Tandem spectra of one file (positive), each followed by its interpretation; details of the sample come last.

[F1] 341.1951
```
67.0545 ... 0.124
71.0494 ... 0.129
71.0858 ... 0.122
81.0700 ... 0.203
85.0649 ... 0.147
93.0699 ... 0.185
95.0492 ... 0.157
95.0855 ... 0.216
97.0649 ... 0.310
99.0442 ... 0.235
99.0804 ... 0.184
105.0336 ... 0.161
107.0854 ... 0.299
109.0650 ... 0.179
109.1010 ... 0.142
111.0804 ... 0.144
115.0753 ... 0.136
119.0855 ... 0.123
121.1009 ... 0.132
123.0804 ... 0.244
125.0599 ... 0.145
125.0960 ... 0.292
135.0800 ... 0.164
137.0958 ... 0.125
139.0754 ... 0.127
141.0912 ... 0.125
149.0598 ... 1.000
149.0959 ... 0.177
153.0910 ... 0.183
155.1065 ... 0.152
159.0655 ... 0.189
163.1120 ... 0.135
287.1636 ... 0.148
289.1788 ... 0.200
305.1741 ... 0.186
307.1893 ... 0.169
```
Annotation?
Composition C18H29O6+; not identified further. It comes off at 3.0 min.
Peaks:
305.1741 C18H25O4+
287.1636 C18H23O3+
163.1120 C11H15O+
159.0655 C7H11O4+
155.1065 C9H15O2+
153.0910 C9H13O2+
149.0959 C10H13O+
149.0598 C9H9O2+
141.0912 C8H13O2+
139.0754 C8H11O2+
137.0958 C9H13O+
135.0800 C9H11O+
125.0960 C8H13O+
125.0599 C7H9O2+
123.0804 C8H11O+
121.1009 C9H13+
119.0855 C9H11+
115.0753 C6H11O2+
111.0804 C7H11O+
109.1010 C8H13+
109.0650 C7H9O+
107.0854 C8H11+
105.0336 C7H5O+
99.0804 C6H11O+
99.0442 C5H7O2+
97.0649 C6H9O+
95.0855 C7H11+
95.0492 C6H7O+
93.0699 C7H9+
85.0649 C5H9O+
81.0700 C6H9+
71.0858 C5H11+
71.0494 C4H7O+
67.0545 C5H7+

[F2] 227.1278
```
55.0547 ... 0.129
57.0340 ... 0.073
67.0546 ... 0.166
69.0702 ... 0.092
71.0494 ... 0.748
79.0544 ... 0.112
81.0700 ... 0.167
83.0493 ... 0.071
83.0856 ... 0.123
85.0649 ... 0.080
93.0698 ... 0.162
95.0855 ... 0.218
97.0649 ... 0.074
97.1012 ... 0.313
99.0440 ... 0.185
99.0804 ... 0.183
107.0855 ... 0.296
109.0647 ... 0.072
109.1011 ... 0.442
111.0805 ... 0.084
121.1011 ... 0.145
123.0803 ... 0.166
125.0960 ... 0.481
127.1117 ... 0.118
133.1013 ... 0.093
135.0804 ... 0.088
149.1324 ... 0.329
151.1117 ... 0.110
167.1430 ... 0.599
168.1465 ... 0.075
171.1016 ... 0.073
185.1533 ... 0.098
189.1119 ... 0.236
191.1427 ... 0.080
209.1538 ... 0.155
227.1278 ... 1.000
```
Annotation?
Composition C12H19O4+; not identified further. Possibly formed in the source. It comes off at 3.0 min.
Peaks:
227.1278 C12H19O4+ precursor
189.1119 C9H17O4+
171.1016 C9H15O3+
151.1117 C10H15O+
149.1324 C11H17+
135.0804 C9H11O+
133.1013 C10H13+
127.1117 C8H15O+
125.0960 C8H13O+
123.0803 C8H11O+
121.1011 C9H13+
111.0805 C7H11O+
109.1011 C8H13+
109.0647 C7H9O+
107.0855 C8H11+
99.0804 C6H11O+
99.0440 C5H7O2+
97.1012 C7H13+
97.0649 C6H9O+
95.0855 C7H11+
93.0698 C7H9+
85.0649 C5H9O+
83.0856 C6H11+
83.0493 C5H7O+
81.0700 C6H9+
79.0544 C6H7+
71.0494 C4H7O+
69.0702 C5H9+
67.0546 C5H7+
57.0340 C3H5O+
55.0547 C4H7+

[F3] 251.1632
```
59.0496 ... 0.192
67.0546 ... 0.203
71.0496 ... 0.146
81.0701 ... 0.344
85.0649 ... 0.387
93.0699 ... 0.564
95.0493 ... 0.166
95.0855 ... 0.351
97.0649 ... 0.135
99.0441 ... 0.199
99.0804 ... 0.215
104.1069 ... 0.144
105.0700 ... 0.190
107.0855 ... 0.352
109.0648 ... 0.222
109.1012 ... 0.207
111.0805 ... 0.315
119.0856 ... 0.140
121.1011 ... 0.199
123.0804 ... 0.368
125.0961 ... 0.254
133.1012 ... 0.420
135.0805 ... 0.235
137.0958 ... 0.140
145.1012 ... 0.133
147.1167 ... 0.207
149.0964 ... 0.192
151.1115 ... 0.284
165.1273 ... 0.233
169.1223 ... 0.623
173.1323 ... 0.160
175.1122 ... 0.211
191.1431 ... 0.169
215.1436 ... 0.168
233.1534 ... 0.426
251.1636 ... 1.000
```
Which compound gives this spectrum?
Composition C15H23O3+; not identified further. It comes off at 3.0 min.
Peaks:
251.1636 C15H23O3+ precursor
233.1534 C15H21O2+
215.1436 C15H19O+
191.1431 C13H19O+
175.1122 C12H15O+
173.1323 C13H17+
169.1223 C10H17O2+
165.1273 C11H17O+
151.1115 C10H15O+
149.0964 C10H13O+
147.1167 C11H15+
145.1012 C11H13+
137.0958 C9H13O+
135.0805 C9H11O+
133.1012 C10H13+
125.0961 C8H13O+
123.0804 C8H11O+
121.1011 C9H13+
119.0856 C9H11+
111.0805 C7H11O+
109.1012 C8H13+
109.0648 C7H9O+
107.0855 C8H11+
105.0700 C8H9+
99.0804 C6H11O+
99.0441 C5H7O2+
97.0649 C6H9O+
95.0855 C7H11+
95.0493 C6H7O+
93.0699 C7H9+
85.0649 C5H9O+
81.0701 C6H9+
71.0496 C4H7O+
67.0546 C5H7+
59.0496 C3H7O+

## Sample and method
Source: Homo sapiens
Instrument: Q Exactive
Sample metadata: time: day 1; material: oral cavity swab; method: C18 reverse phase, positive ESI, Q Exactive; extract: ethanol-water (9:1)
Keywords: SEED, untargeted metabolomics, fecal
MassIVE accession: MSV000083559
